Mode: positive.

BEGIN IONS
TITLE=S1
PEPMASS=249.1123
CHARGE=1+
103.0544 27 C8H7+
119.0857 22 C9H11+
131.0493 35 C9H7O+
147.0806 26 C10H11O+
175.0753 21 C11H11O2+ (C3H6O2 lost)
189.0897 32
189.1276 29
191.0704 100 C11H11O3+ (C3H6O lost)
231.1384 36
249.1124 30 C14H17O4+ precursor
END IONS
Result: Ion formula C14H17O4+; adduct and structure open. Confidence 0.97. Eluted at 6.6 min.

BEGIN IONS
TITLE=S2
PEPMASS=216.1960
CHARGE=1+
81.0701 33 C6H9+
83.0857 46 C6H11+
95.0856 22 C7H11+
97.1013 37 C7H13+
107.0856 33 C8H11+
111.0805 17 C7H11O+
121.1013 26 C9H13+ (C3H13NO2 lost)
163.1483 100 C12H19+ (2 H2O + NH3 lost)
181.1588 49 C12H21O+ (H2O + NH3 lost)
198.1854 24 C12H24NO+ (H2O lost)
END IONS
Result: Ion formula C12H26NO2+; adduct and structure open. Confidence 1.00. Eluted at 6.6 min.

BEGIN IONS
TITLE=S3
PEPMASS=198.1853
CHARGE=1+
81.0701 34 C6H9+
83.0857 70 C6H11+
95.0856 25 C7H11+
97.1013 51 C7H13+
100.0758 24 C5H10NO+ (C7H14 lost)
107.0856 34 C8H11+ (C4H13NO lost)
121.1013 26 C9H13+ (C3H11NO lost)
163.1483 100 C12H19+ (H2O + NH3 lost)
181.1588 56 C12H21O+ (NH3 lost)
198.1854 93 C12H24NO+ precursor
END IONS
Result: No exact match. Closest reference: 3-hydroxylauric acid, CCCCCCCCCC(O)CC(=O)O ([M+H-H2O]+ 199.1693), shifted by -0.9840 (+HN -O). Ion formula C12H24NO+. Probably O replaced by NH (such as acid to amide); the site is not known. May be an in-source fragment of S2. Eluted at 6.6 min.

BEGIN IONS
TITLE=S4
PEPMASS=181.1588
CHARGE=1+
81.0701 47 C6H9+
83.0857 44 C6H11+ (C6H10O lost)
93.0700 52 C7H9+ (C5H12O lost)
95.0856 40 C7H11+ (C5H10O lost)
97.1013 34 C7H13+ (C5H8O lost)
107.0857 75 C8H11+ (C4H10O lost)
121.1013 77 C9H13+ (C3H8O lost)
163.1118 33
163.1483 100 C12H19+ (H2O lost)
181.1584 83 C12H21O+ precursor
END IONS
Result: Ion formula C12H21O+; adduct and structure open. Confidence 1.00. Eluted at 6.6 min.

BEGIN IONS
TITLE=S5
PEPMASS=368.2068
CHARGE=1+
112.1122 60
273.1487 27 C17H21O3+ (C2H9NO3 lost)
287.1643 49 C18H23O3+ (CH7NO3 lost)
305.1385 40 C17H21O5+ (C2H9NO lost)
305.1751 37 C18H25O4+ (CH5NO2 lost)
315.1593 56 C19H23O4+ (2 H2O + NH3 lost)
333.1331 37
333.1702 100 C19H25O5+ (H2O + NH3 lost)
351.1434 47
351.1810 77 C19H27O6+ (NH3 lost)
END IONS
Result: Ion formula C19H30NO6+; adduct and structure open. Confidence 1.00. Eluted at 6.6 min.

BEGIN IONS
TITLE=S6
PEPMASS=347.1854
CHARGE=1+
95.0492 34 C6H7O+
255.1120 46
270.1420 51
283.1686 38 C19H23O2+ (CH2O2 + H2O lost)
311.1641 47 C20H23O3+ (2 H2O lost)
312.1538 45
315.1314 36
329.1755 82 C20H25O4+ (H2O lost)
330.1645 45
347.1858 100 C20H27O5+ precursor
END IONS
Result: Ion formula C20H27O5+; adduct and structure open. Confidence 0.99. Eluted at 6.7 min.

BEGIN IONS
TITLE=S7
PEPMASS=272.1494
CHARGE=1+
115.0390 25 C5H7O3+
123.0804 6 C8H11O+
135.0804 6 C9H11O+
149.0961 7 C10H13O+
167.0339 8
177.0910 16 C11H13O2+ (C2H9NO3 lost)
195.1016 14 C11H15O3+ (C2H7NO2 lost)
205.0860 13 C12H13O3+ (CH9NO2 lost)
223.0966 100 C12H15O4+ (CH7NO lost)
255.1228 37 C13H19O5+ (NH3 lost)
END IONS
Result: Ion C13H22NO5+, likely [M+NH4]+ of C13H18O5; structure open. Confidence 1.00. Eluted at 6.7 min.

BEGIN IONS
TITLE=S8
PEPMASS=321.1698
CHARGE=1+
109.0649 38 C7H9O+
145.1013 37 C11H13+
159.1171 37 C12H15+
243.1383 40 C16H19O2+ (C2H6O3 lost)
257.1539 41 C17H21O2+ (CH2O2 + H2O lost)
261.1486 35 C16H21O3+ (C2H4O2 lost)
275.1643 40 C17H23O3+ (CH2O2 lost)
285.1486 40 C18H21O3+ (2 H2O lost)
303.1593 66 C18H23O4+ (H2O lost)
321.1698 100 C18H25O5+ precursor
END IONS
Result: Ion formula C18H25O5+; adduct and structure open. Confidence 1.00. Eluted at 6.7 min.

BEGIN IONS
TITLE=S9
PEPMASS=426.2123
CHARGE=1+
313.1436 37 C19H21O4+
331.1544 43 C19H23O5+ (C2H9NO3 lost)
345.1701 53 C20H25O5+ (CH7NO3 lost)
359.1491 38 C20H23O6+ (CH9NO2 lost)
363.1806 37 C20H27O6+ (CH5NO2 lost)
373.1643 47 C21H25O6+ (2 H2O + NH3 lost)
373.2024 30
377.1598 43 C20H25O7+ (CH7NO lost)
391.1752 100 C21H27O7+ (H2O + NH3 lost)
409.1885 54
END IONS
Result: Ion C21H32NO8+, likely [M+NH4]+ of C21H28O8; structure open. Confidence 0.96. Eluted at 6.7 min.

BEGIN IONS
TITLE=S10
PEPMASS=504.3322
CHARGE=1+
81.0338 3
81.0702 4 C6H9+
91.0543 3
93.0700 6 C7H9+
109.0650 4 C7H9O+
110.0966 90 C7H12N+
135.0804 3
430.3322 7 C27H44NO3+ (C2H2O3 lost)
486.3220 28 C29H44NO5+ (H2O lost)
504.3327 100 C29H46NO6+ precursor
END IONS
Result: Ion formula C29H46NO6+; adduct and structure open. Confidence 1.00. Eluted at 6.7 min.

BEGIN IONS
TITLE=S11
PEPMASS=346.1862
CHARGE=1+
101.0597 33 C5H9O2+
155.0705 78 C8H11O3+
219.1017 45 C13H15O3+
233.1175 40 C14H17O3+
251.1279 61 C14H19O4+ (C2H9NO3 lost)
269.1386 100 C14H21O5+ (C2H7NO2 lost)
279.1230 64 C15H19O5+ (CH9NO2 lost)
297.1336 42 C15H21O6+ (CH7NO lost)
311.1494 85 C16H23O6+ (H2O + NH3 lost)
329.1604 66 C16H25O7+ (NH3 lost)
END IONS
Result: Ion C16H28NO7+, likely [M+NH4]+ of C16H24O7; structure open. Confidence 0.98. Eluted at 6.7 min.

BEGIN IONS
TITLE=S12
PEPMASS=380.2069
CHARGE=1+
233.1173 39 C14H17O3+
285.1487 22 C18H21O3+ (C2H9NO3 lost)
299.1645 37 C19H23O3+ (CH7NO3 lost)
317.1752 42 C19H25O4+ (CH5NO2 lost)
327.1593 42 C20H23O4+ (2 H2O + NH3 lost)
345.1331 19
345.1703 100 C20H25O5+ (H2O + NH3 lost)
363.1429 28
363.1809 89 C20H27O6+ (NH3 lost)
380.2083 28 C20H30NO6+ precursor
END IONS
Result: Ion C20H30NO6+, likely [M+NH4]+ of C20H26O6; structure open. Confidence 0.97. Eluted at 6.7 min.

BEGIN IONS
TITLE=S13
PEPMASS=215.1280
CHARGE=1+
99.0441 100 C5H7O2+
109.1013 7 C8H13+
115.0391 10 C5H7O3+
119.0856 21 C9H11+ (C2H8O4 lost)
137.0962 27 C9H13O+ (C2H6O3 lost)
155.1068 25 C9H15O2+ (C2H4O2 lost)
165.0912 13 C10H13O2+ (CH6O2 lost)
183.1017 68 C10H15O3+ (CH4O lost)
201.1122 7 C10H17O4+ (CH2 lost)
215.1279 9 C11H19O4+ precursor
END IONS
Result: Ion formula C11H19O4+; adduct and structure open. Likely class: Keto acids and derivatives. Confidence 1.00. Eluted at 6.7 min.

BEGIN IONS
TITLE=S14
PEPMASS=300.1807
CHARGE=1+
107.0856 10 C8H11+
181.0861 21 C10H13O3+
181.1221 10 C11H17O2+
205.1225 15 C13H17O2+ (C2H9NO3 lost)
207.1018 9 C12H15O3+ (C3H11NO2 lost)
223.1331 37 C13H19O3+ (C2H7NO2 lost)
225.1124 18 C12H17O4+ (C3H9NO lost)
247.1332 12 C15H19O3+ (2 H2O + NH3 lost)
265.1437 55 C15H21O4+ (H2O + NH3 lost)
283.1542 100 C15H23O5+ (NH3 lost)
END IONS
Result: Ion formula C15H26NO5+; adduct and structure open. Confidence 1.00. Eluted at 6.7 min.

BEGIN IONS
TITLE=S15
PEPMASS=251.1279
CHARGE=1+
83.0494 22 C5H7O+
145.1014 9 C11H13+
159.1171 13 C12H15+ (C2H4O4 lost)
173.0964 9 C12H13O+ (C2H6O3 lost)
177.1276 26 C12H17O+ (C2H2O3 lost)
187.1119 12 C13H15O+ (CH2O2 + H2O lost)
191.1068 17 C12H15O2+ (C2H4O2 lost)
205.1226 43 C13H17O2+ (CH2O2 lost)
233.1175 31 C14H17O3+ (H2O lost)
251.1280 100 C14H19O4+ precursor
END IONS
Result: Ion formula C14H19O4+; adduct and structure open. Confidence 1.00. Co-elutes with S11, which gives this ion as a fragment: possibly formed in the source. Eluted at 6.7 min.

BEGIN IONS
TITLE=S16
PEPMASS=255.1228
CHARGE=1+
115.0391 26 C5H7O3+
135.0805 18 C9H11O+
149.0963 18 C10H13O+
163.0756 12 C10H11O2+ (C3H8O3 lost)
177.0913 29 C11H13O2+ (C2H6O3 lost)
177.1274 21 C12H17O+ (CH2O4 lost)
195.1019 38 C11H15O3+ (C2H4O2 lost)
205.0864 20 C12H13O3+ (CH6O2 lost)
205.1225 53
223.0968 100 C12H15O4+ (CH4O lost)
END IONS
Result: Ion C13H19O5+, likely [M+H]+ of C13H18O5; structure open. Confidence 0.87. Eluted at 6.8 min.

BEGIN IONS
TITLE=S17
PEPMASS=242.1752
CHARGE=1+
107.0857 8 C8H11+
111.0442 50 C6H7O2+
125.0599 10 C7H9O2+
135.1170 16 C10H15+
145.1013 14 C11H13+ (C2H11NO3 lost)
163.1119 23 C11H15O+ (C2H9NO2 lost)
181.1225 100 C11H17O2+ (C2H7NO lost)
206.1542 10 C13H20NO+ (2 H2O lost)
224.1647 8 C13H22NO2+ (H2O lost)
242.1748 13 C13H24NO3+ precursor
END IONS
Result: Ion formula C13H24NO3+; adduct and structure open. Confidence 1.00. Eluted at 6.8 min.

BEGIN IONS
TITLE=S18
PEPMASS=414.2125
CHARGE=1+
83.0493 38 C5H7O+
95.0492 37 C6H7O+
95.0856 31 C7H11+
109.0649 29 C7H9O+
125.0598 45 C7H9O2+
143.0704 46 C7H11O3+
165.0912 65 C10H13O2+
183.1018 100 C10H15O3+
201.1121 36 C10H17O4+
214.1440 29 C11H20NO3+
END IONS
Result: Ion formula C20H32NO8+; adduct and structure open. Confidence 1.00. Eluted at 6.8 min.

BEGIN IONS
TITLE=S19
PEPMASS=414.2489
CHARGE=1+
83.0493 35 C5H7O+
95.0492 33 C6H7O+
95.0856 29 C7H11+
109.0649 28 C7H9O+
125.0598 41 C7H9O2+
143.0704 44 C7H11O3+
165.0912 63 C10H13O2+
183.1017 100 C10H15O3+
201.1121 35 C10H17O4+
214.1439 29 C11H20NO3+
END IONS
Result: Ion C21H36NO7+, likely [M+H]+ of C21H35NO7; structure open. Confidence 0.90. Eluted at 6.8 min.

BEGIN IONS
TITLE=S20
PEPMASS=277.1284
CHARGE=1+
105.0184 8 C3H5O4+
115.0391 4 C5H7O3+
129.0183 11 C5H5O4+
133.0496 15 C5H9O4+
139.0027 4
157.0151 2
157.0497 100 C7H9O4+
203.0915 3 C9H15O5+ (C3H6O2 lost)
END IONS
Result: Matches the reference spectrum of Triethyl citrate. Formula C12H20O7, ion [M+H]+, structure CCOC(=O)CC(O)(CC(=O)OCC)C(=O)OCC. (Organic acids and derivatives > Carboxylic acids and derivatives). Eluted at 6.8 min.

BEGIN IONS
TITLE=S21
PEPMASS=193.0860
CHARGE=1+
83.0130 7 C4H3O2+
95.0856 10 C7H11+ (C4H2O3 lost)
105.0700 8 C8H9+ (C3H4O3 lost)
119.0857 8 C9H11+ (C2H2O3 lost)
123.0805 6 C8H11O+ (C3H2O2 lost)
133.1013 11
147.1170 9
151.0755 29 C9H11O2+ (C2H2O lost)
175.1119 7
193.0861 100 C11H13O3+ precursor
END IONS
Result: Ion formula C11H13O3+; adduct and structure open. Confidence 0.99. Eluted at 6.8 min.

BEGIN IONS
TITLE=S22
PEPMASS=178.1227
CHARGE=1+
105.0700 13 C8H9+ (C3H7NO lost)
107.0857 1 C8H11+ (C3H5NO lost)
119.0856 4 C9H11+ (C2H5NO lost)
133.0650 23 C9H9O+ (C2H7N lost)
135.0806 14 C9H11O+ (C2H5N lost)
136.0757 1 C8H10NO+ (C3H6 lost)
150.0269 1
150.0998 1
151.0757 7
178.1228 100 C11H16NO+ precursor
END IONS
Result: Ion formula C11H16NO+; adduct and structure open. Confidence 0.99. Eluted at 6.8 min.

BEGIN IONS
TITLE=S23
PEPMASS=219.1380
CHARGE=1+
121.0650 5 C8H9O+ (C6H10O lost)
131.0856 4 C10H11+ (C4H8O2 lost)
135.0442 4 C8H7O2+ (C6H12 lost)
149.0963 5 C10H13O+ (C4H6O lost)
159.0807 6 C11H11O+ (C3H8O lost)
163.0755 16 C10H11O2+ (C4H8 lost)
164.0834 24 C10H12O2+•
177.0912 100 C11H13O2+ (C3H6 lost)
191.1067 9 C12H15O2+ (C2H4 lost)
219.1381 54 C14H19O2+ precursor
END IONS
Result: Ion formula C14H19O2+; adduct and structure open. Confidence 0.99. Eluted at 6.8 min.
Chance of each structure for C14H18O2 [M+H]+: 2,2,7,7-tetramethyl-3,6-dihydrofuro[3,2-g][1]benzofuran, CC1(C)Cc2ccc3c(c2O1)OC(C)(C)C3 (9%); 3,8-dimethyl-2,3,4,7,8,9-hexahydropyrano[2,3-g]chromene, CC1COc2cc3c(cc2C1)OCC(C)C3 (5%); 2,2-dimethyl-7-(2-methylprop-2-enoxy)-3H-1-benzofuran, C=C(C)COc1cccc2c1OC(C)(C)C2 (4%); not listed (82%)

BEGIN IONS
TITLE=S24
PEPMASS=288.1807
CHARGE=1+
137.0235 12 C7H5O3+
151.0756 69 C9H11O2+
175.1120 15 C12H15O+
193.0862 100 C11H13O3+ (C3H13NO2 lost)
193.1225 31 C12H17O2+ (C2H9NO3 lost)
221.1174 21 C13H17O3+ (CH9NO2 lost)
239.1283 17 C13H19O4+ (CH7NO lost)
253.1075 45
253.1436 12 C14H21O4+ (H2O + NH3 lost)
271.1543 12 C14H23O5+ (NH3 lost)
END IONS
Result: Ion C14H26NO5+, likely [M+NH4]+ of C14H22O5; structure open. Confidence 0.99. Eluted at 6.8 min.

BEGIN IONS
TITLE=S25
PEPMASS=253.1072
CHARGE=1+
109.1013 17 C8H13+
133.1013 17 C10H13+
151.0756 100 C9H11O2+
161.0963 16 C11H13O+ (C2H4O4 lost)
165.0913 16 C10H13O2+ (C3H4O3 lost)
175.1120 22 C12H15O+ (CH2O4 lost)
193.0862 67 C11H13O3+ (C2H4O2 lost)
193.1226 36
207.1018 48 C12H15O3+ (CH2O2 lost)
235.1331 22
END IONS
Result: Ion formula C13H17O5+; adduct and structure open. Confidence 0.99. Eluted at 6.8 min.

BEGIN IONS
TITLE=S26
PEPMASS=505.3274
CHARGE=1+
79.0215 3
98.0966 3
168.9511 6
177.0912 3
248.2015 3
389.2805 6 C23H37N2O3+
425.3168 5 C27H41N2O2+ (CH4O4 lost)
469.3069 33 C28H41N2O4+ (2 H2O lost)
487.3174 100 C28H43N2O5+ (H2O lost)
505.3279 84 C28H45N2O6+ precursor
END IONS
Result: Ion formula C28H45N2O6+; adduct and structure open. Confidence 0.97. Eluted at 6.8 min.

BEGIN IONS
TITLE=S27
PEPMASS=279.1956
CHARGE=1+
93.0700 23 C7H9+
95.0856 32 C7H11+
97.0649 23 C6H9O+
107.0857 21 C8H11+
119.0857 20 C9H11+
121.1013 18 C9H13+
137.0963 49 C9H13O+
139.1119 62 C9H15O+
149.0963 53 C10H13O+
167.1069 100 C10H15O2+
END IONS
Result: Ion formula C17H27O3+; adduct and structure open. Confidence 0.99. Eluted at 6.8 min.

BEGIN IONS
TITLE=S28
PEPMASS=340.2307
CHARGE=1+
105.0699 8 C8H9+
133.0649 17 C9H9O+
134.0727 9
135.0805 89 C9H11O+
151.0755 11 C9H11O2+
165.0370 27 C9H9OS+
167.0527 10 C9H11OS+
179.0527 10 C10H11OS+
277.1628 35 C17H25OS+ (C2H9NO lost)
295.1730 100 C17H27O2S+ (C2H7N lost)
END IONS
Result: Ion formula C19H34NO2S+; adduct and structure open. Confidence 0.91. Eluted at 6.9 min.

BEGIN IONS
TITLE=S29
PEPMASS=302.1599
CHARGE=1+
149.0962 17 C10H13O+
165.0912 60 C10H13O2+
189.0912 17 C12H13O2+
191.1068 100 C12H15O2+
207.1018 17 C12H15O3+ (C2H9NO3 lost)
211.0966 21 C11H15O4+ (C3H9NO2 lost)
235.0967 36 C13H15O4+ (CH9NO2 lost)
253.1073 44 C13H17O5+ (CH7NO lost)
271.1178 36 C13H19O6+ (CH5N lost)
285.1335 37 C14H21O6+ (NH3 lost)
END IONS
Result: Ion C14H24NO6+, likely [M+NH4]+ of C14H20O6; structure open. Confidence 1.00. Eluted at 6.9 min.

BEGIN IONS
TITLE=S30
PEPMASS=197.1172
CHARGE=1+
95.0856 16 C7H11+
105.0700 10 C8H9+ (C3H8O3 lost)
109.1013 28 C8H13+ (C3H4O3 lost)
119.0856 35 C9H11+ (C2H6O3 lost)
123.0805 21 C8H11O+ (C3H6O2 lost)
137.0962 100 C9H13O+ (C2H4O2 lost)
147.0806 14 C10H11O+ (CH6O2 lost)
165.0912 76 C10H13O2+ (CH4O lost)
179.1069 15 C11H15O2+ (H2O lost)
197.1172 39 C11H17O3+ precursor
END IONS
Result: Ion formula C11H17O3+; adduct and structure open. Confidence 1.00. Eluted at 6.9 min.

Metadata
Source given for the study: Ocean Environmental Samples
Acquired on: Q Exactive
Method: Q Exactive LC-MS
Dataset: 220420 PlumesBlooms EnvMetabOrbi
Keywords: Ocean
